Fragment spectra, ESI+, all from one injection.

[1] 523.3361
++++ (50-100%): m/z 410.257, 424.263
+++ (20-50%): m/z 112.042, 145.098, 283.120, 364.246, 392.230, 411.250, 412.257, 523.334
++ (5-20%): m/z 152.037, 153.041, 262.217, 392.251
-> Likely formula C26H48N2O7 ([M+Na]+, ion C26H48N2NaO7+). Likely class: Carboxylic acids and derivatives. This ion alone may not settle the call. Estimated probability 0.92. Observed at 2.3 min.

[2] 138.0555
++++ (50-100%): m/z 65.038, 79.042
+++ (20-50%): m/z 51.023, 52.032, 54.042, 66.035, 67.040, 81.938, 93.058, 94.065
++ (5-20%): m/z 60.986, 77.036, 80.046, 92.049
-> Main product ions: 94.065 C6H8N+, 92.049 C6H6N+, 65.038 C5H5+, 51.023 C4H3+. Composition C7H8NO2+; not identified further. Estimated probability 1.00. Observed at 0.2 min.

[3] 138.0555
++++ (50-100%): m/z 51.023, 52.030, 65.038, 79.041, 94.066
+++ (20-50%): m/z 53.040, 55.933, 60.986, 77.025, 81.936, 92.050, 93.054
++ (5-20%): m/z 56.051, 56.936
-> Fragment formulas: 65.038 C5H5+, 51.023 C4H3+. Composition C7H8NO2+; not identified further. Estimated probability 1.00. Observed at 0.2 min.

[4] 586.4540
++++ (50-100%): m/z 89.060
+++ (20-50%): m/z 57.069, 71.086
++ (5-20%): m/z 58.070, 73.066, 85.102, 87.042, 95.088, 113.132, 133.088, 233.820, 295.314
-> Fragment formulas: 89.060 C4H9O2+, 57.069 C4H9+. Likely formula C29H60O10 ([M+NH4]+, ion C29H64NO10+). Estimated probability 0.95. Observed at 2.4 min.
Structure candidates for C29H60O10 [M+NH4]+, most likely first: CCCCCCCCCCCOCCOCCOCCOCCOCCOCCOCCOCCOCCO 0.52; something else 0.48

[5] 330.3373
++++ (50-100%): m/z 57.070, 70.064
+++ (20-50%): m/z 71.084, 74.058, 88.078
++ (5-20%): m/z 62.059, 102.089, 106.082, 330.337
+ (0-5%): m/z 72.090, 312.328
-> Fragment formulas: 312.328 C20H42NO+, 71.084 C5H11+, 57.070 C4H9+. Composition C20H44NO2+; not identified further. Estimated probability 1.00. Observed at 2.5 min.

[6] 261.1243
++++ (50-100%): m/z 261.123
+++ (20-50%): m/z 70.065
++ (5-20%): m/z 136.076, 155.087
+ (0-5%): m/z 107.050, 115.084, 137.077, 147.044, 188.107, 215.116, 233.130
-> Diagnostic: 136.076 tyrosine immonium, 70.065 pyrrolinium (proline/pyrrolidine immonium). Level 2: cyclo(tyrosyl-prolyl) | C14H16N2O3 | [M+H]+ | O=C1C(Cc2ccc(O)cc2)N=C(O)C2CCCN12. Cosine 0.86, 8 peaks. Observed at 1.0 min.

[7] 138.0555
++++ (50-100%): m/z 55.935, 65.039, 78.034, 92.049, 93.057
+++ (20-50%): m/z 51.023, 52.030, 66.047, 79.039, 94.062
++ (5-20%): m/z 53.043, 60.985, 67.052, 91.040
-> Fragments: 92.049 C6H6N+, 78.034 C5H4N+, 65.039 C5H5+. Composition C7H8NO2+; not identified further. Estimated probability 1.00. Observed at 0.1 min.

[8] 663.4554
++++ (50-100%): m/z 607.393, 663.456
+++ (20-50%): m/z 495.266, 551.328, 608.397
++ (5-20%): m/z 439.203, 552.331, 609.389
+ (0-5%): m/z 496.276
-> The precursor loses C4H8 (butene) to 607.393. Putatively Tris(2,4-di-tert-butylphenyl)phosphate (C42H63O4P, [M+H]+): CC(C)(C)c1ccc(OP(=O)(Oc2ccc(C(C)(C)C)cc2C(C)(C)C)Oc2ccc(C(C)(C)C)cc2C(C)(C)C)c(C(C)(C)C)c1. Observed at 3.7 min.

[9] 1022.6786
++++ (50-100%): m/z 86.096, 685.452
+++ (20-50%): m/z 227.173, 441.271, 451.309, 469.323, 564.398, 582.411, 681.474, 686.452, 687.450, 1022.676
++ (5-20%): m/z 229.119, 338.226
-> [M+H]+ of C52H91N7O13: Surfactin B, CC(C)CCCCCCCCC1CC(=O)NC(CCC(=O)O)C(=O)NC(CC(C)C)C(=O)NC(CC(C)C)C(=O)NC(C(C)C)C(=O)NC(CC(=O)O)C(=O)NC(CC(C)C)C(=O)NC(CC(C)C)C(=O)O1, or an isomer much like it. Estimated probability 0.91. Observed at 2.8 min.
Structure candidates for C52H91N7O13 [M+H]+, most likely first: Surfactin B, CC(C)CCCCCCCCC1CC(=O)NC(CCC(=O)O)C(=O)NC(CC(C)C)C(=O)NC(CC(C)C)C(=O)NC(C(C)C)C(=O)NC(CC(=O)O)C(=O)NC(CC(C)C)C(=O)NC(CC(C)C)C(=O)O1 0.20; CCC(C)C1NC(=O)C(CC(C)C)NC(=O)C(CC(=O)O)NC(=O)C(C(C)C)NC(=O)C(CC(C)C)NC(=O)C(CC(C)C)NC(=O)C(CCC(=O)O)NC(=O)CC(CCCCCCCCC(C)C)OC1=O 0.14; Surfactin, CCCCCCCCCCCC1CC(=O)NC(CCC(=O)O)C(=O)NC(CC(C)C)C(=O)NC(CC(C)C)C(=O)NC(C(C)C)C(=O)NC(CC(=O)O)C(=O)NC(CC(C)C)C(=O)NC(CC(C)C)C(=O)O1 0.06; COC(=O)CC1NC(=O)C(C(C)C)NC(=O)C(CC(C)C)NC(=O)C(CC(C)C)NC(=O)C(CCC(=O)O)NC(=O)CC(CCCCCCCCC(C)C)OC(=O)C(C(C)C)NC(=O)C(CC(C)C)NC1=O 0.04; CCC(C)CCCCCCCC1CC(=O)NC(CCC(=O)O)C(=O)NC(CC(C)C)C(=O)NC(CC(C)C)C(=O)NC(C(C)C)C(=O)NC(CC(=O)O)C(=O)NC(CC(C)C)C(=O)NC(CC(C)C)C(=O)O1 0.03; something else 0.53

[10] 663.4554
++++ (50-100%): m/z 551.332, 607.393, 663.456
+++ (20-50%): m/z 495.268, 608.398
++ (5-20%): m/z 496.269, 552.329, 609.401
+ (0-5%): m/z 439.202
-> Neutral formula C42H63O4P ([M+H]+); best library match Tris(2,4-di-tert-butylphenyl)phosphate, SMILES CC(C)(C)c1ccc(OP(=O)(Oc2ccc(C(C)(C)C)cc2C(C)(C)C)Oc2ccc(C(C)(C)C)cc2C(C)(C)C)c(C(C)(C)C)c1. Observed at 3.8 min.

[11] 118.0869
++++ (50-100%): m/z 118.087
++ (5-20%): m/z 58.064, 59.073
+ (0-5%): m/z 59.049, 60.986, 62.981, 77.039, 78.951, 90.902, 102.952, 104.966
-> Fragment formulas: 59.049 C3H7O+, 58.064 C3H8N+. Composition C5H12NO2+; not identified further. Likely class: Carboxylic acids and derivatives. Estimated probability 1.00. Observed at 0.3 min.

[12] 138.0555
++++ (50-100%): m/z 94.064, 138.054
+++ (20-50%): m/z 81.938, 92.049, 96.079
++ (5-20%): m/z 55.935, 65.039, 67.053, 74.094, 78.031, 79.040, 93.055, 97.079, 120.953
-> Assigned ions: 94.064 C6H8N+, 92.049 C6H6N+. Composition C7H8NO2+; not identified further. Estimated probability 1.00. Observed at 0.1 min.

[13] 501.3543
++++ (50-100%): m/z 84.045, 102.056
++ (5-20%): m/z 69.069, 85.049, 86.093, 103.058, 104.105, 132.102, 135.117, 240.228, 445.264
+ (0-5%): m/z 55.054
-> Main product ions: 102.056 C4H8NO2+, 84.045 C4H6NO+. Likely formula C26H48N2O7 ([M+H]+, ion C26H49N2O7+). Estimated probability 0.93. Observed at 2.3 min.

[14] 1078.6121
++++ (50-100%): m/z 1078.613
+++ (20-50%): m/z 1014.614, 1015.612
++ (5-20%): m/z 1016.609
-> No annotation. Observed at 2.5 min.

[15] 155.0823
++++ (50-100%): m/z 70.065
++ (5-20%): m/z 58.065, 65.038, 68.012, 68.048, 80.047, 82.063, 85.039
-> Peaks explained: 70.065 C4H8N+, 68.048 C4H6N+, 65.038 C5H5+, 58.065 C3H8N+. Likely formula C7H10N2O2 ([M+H]+, ion C7H11N2O2+). Estimated probability 0.96. Observed at 0.4 min.
Structure candidates for C7H10N2O2 [M+H]+, most likely first: Cyclo-prolylglycine, O=C1NCC(=O)N2CCCC12 0.49; 1-cyclopropylpiperazine-2,5-dione, O=C1CN(C2CC2)C(=O)CN1 0.06; something else 0.45

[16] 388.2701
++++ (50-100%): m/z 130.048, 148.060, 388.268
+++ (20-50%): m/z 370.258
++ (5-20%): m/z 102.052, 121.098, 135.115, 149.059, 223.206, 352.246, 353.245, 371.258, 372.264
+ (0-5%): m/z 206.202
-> Peaks explained: 370.258 C20H36NO5+, 352.246 C20H34NO4+, 223.206 C15H27O+, 149.059 C9H9O2+, 148.060 C5H10NO4+, 130.048 C5H8NO3+. Likely formula C20H37NO6 ([M+H]+, ion C20H38NO6+). Estimated probability 0.94. Observed at 2.1 min.

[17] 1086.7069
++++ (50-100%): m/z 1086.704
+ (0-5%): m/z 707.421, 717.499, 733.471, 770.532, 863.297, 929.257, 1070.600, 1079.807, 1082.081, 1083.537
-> Unassigned. Observed at 3.0 min.

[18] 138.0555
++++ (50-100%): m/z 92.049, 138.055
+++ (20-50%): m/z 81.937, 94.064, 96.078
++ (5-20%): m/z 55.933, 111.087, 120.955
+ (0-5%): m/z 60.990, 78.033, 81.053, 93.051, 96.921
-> Fragments: 94.064 C6H8N+, 92.049 C6H6N+, 78.033 C5H4N+. Composition C7H8NO2+; not identified further. Estimated probability 1.00. Observed at 0.2 min.

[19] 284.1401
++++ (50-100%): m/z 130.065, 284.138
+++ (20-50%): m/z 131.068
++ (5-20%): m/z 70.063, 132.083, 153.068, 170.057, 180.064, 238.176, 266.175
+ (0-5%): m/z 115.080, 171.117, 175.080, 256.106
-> Assigned ions: 256.106 C14H14N3O2+, 153.068 C12H9+, 130.065 C9H8N+. [M+H]+ of C16H17N3O2: cyclo(L-Trp-L-Pro), O=C1NC(Cc2c[nH]c3ccccc23)C(=O)N2CCCC12, or an isomer much like it. Likely class: Carboxylic acids and derivatives. Estimated probability 0.90. Observed at 1.3 min.
Structure candidates for C16H17N3O2 [M+H]+, most likely first: cyclo(L-Trp-L-Pro), O=C1NC(Cc2c[nH]c3ccccc23)C(=O)N2CCCC12 0.90; something else 0.10

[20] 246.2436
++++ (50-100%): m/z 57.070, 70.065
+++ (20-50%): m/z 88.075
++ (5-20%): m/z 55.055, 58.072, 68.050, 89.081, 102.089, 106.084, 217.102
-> Main product ions: 57.070 C4H9+, 55.055 C4H7+. Composition C14H32NO2+; not identified further. Estimated probability 1.00. Observed at 1.7 min.

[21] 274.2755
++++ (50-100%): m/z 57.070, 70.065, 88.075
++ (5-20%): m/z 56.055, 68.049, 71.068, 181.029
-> Main product ions: 88.075 C4H10NO+, 70.065 C4H8N+, 68.049 C4H6N+, 57.070 C4H9+. Ion formula probably C16H36NO2+. Estimated probability 0.68. Observed at 2.0 min.
Structure candidates for C16H35NO2 [M+H]+, most likely first: Lauryldiethanolamine, CCCCCCCCCCCCN(CCO)CCO 0.13; something else 0.87

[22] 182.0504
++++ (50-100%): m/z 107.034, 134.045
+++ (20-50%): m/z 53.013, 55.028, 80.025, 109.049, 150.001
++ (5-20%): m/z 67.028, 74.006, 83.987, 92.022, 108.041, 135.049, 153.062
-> Peaks explained: 134.045 C5H4N5+, 109.049 C4H5N4+, 107.034 C4H3N4+. Likely formula C6H7N5S ([M+H]+, ion C6H8N5S+). Estimated probability 0.96. Observed at 1.7 min.
Structure candidates for C6H7N5S [M+H]+, most likely first: 6-Methylthioguanine, CSc1nc(N)nc2[nH]cnc12 0.16; 2-methylsulfanyl-7H-purin-6-amine, CSc1nc(N)c2[nH]cnc2n1 0.12; something else 0.72

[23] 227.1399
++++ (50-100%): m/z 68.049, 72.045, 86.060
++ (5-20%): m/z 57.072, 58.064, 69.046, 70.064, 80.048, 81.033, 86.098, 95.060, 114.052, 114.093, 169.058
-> Assigned ions: 86.060 C4H8NO+, 72.045 C3H6NO+, 68.049 C4H6N+, 58.064 C3H8N+. Formula C11H18N2O3, ion [M+H]+. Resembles cyclo(L-Leu-L-4-Hyp) (CC(C)CC1NC(=O)C2CC(O)CN2C1=O) but not peak for peak; possibly an isomer. Observed at 1.0 min.

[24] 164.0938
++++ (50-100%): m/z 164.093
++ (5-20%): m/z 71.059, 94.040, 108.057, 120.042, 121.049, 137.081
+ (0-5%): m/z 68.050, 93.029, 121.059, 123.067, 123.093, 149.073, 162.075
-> Composition C7H10N5+; not identified further. Estimated probability 0.96. Observed at 0.5 min.

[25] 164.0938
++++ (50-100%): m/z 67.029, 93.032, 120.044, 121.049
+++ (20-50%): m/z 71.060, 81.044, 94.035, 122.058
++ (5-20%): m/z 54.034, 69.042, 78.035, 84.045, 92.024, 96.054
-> Fragment formulas: 121.049 C5H5N4+, 96.054 C4H6N3+, 92.024 C4H2N3+, 81.044 C4H5N2+, 71.060 C3H7N2+, 67.029 C3H3N2+. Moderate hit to 6-dimethylaminopurine, c1(N(C)C)ncnc2[nH]cnc12; C7H9N5 as [M+H]+. The formula is firmer than the structure. Observed at 0.5 min.

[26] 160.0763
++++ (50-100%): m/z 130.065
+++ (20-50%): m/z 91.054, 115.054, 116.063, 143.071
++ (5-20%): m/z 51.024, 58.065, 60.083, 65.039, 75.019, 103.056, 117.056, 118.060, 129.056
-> Likely formula C10H9NO ([M+H]+, ion C10H10NO+). Estimated probability 0.84. Observed at 0.6 min.
Structure candidates for C10H9NO [M+H]+, most likely first: Indole-3-acetaldehyde, O=CCc1c[nH]c2ccccc12 0.07; quinolin-4-ylmethanol, OCc1ccnc2ccccc12 0.04; something else 0.89

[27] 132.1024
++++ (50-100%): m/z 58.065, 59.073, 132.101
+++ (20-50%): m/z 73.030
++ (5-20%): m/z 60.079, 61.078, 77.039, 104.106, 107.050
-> Peaks explained: 73.030 C3H5O2+, 58.065 C3H8N+. Composition C6H14NO2+; not identified further. Likely class: Organonitrogen compounds. Estimated probability 1.00. Observed at 0.3 min.
Structure candidates for C6H13NO2 [M+H]+, most likely first: Beta-alanine betaine, C[N+](C)(C)CCC(=O)[O-] 0.44; something else 0.56

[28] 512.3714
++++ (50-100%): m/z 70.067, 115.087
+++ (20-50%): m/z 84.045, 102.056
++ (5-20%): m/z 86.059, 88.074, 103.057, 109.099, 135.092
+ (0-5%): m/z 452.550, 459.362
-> Fragments: 115.087 C5H11N2O+, 84.045 C4H6NO+. Likely formula C27H49N3O6 ([M+H]+, ion C27H50N3O6+). Estimated probability 0.93. Observed at 2.3 min.
Structure candidates for C27H49N3O6 [M+H]+, most likely first: CCCCCCC=CCCCCCCCCC(=O)NC(CCC(=O)O)C(=O)NC(CCCN)C(=O)O (in silico) 0.20; something else 0.80

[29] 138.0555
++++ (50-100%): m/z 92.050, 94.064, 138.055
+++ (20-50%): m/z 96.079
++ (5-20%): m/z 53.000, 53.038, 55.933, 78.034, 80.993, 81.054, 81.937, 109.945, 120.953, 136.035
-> Main product ions: 94.064 C6H8N+, 92.050 C6H6N+. Composition C7H8NO2+; not identified further. Likely class: Pyridines and derivatives. Estimated probability 1.00. Observed at 0.1 min.

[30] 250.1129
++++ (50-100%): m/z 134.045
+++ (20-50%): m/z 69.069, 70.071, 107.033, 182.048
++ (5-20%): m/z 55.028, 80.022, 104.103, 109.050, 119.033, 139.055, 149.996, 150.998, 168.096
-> Fragments: 182.048 C6H8N5S+, 134.045 C5H4N5+, 109.050 C4H5N4+, 69.069 C5H9+, 55.028 C2H3N2+. Likely formula C11H15N5S ([M+H]+, ion C11H16N5S+). Estimated probability 0.90. Observed at 1.7 min.
Structure candidates for C11H15N5S [M+H]+, most likely first: N-(3-methylbut-2-enyl)-2-methylsulfanyl-7H-purin-6-amine, CSc1nc(NCC=C(C)C)c2[nH]cnc2n1 0.27; something else 0.73

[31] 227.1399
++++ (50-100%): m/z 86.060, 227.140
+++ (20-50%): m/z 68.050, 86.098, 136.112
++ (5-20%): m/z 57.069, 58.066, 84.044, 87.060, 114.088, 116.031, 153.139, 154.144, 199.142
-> Characteristic ions: 86.098 leucine/isoleucine immonium. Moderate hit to cyclo(L-Leu-L-4-Hyp), CC(C)CC1NC(=O)C2CC(O)CN2C1=O; C11H18N2O3 as [M+H]+. The formula is firmer than the structure. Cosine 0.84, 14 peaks. Observed at 1.0 min.

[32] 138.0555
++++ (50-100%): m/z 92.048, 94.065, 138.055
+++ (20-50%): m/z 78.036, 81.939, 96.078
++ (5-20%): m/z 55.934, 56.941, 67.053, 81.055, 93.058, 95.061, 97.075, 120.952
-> Main product ions: 94.065 C6H8N+, 92.048 C6H6N+, 67.053 C5H7+. Composition C7H8NO2+; not identified further. Estimated probability 1.00. Observed at 0.2 min.

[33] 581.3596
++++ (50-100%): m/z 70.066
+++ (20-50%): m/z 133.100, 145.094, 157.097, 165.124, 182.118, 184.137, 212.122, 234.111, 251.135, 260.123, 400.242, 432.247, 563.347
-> Main product ions: 563.347 C27H44FN8O4+, 133.100 C10H13+, 70.066 C4H8N+. Best formula C27H45FN8O5 as [M+H]+; not identified further. Observed at 1.9 min.

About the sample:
Source: Antarctic bacteria
Acquired on: Agilent QTOF
Preparation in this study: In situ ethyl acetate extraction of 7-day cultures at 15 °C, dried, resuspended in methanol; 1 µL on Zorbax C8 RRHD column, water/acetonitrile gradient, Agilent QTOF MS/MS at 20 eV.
Sample: medium: M1; treatment: untreated control
Dataset: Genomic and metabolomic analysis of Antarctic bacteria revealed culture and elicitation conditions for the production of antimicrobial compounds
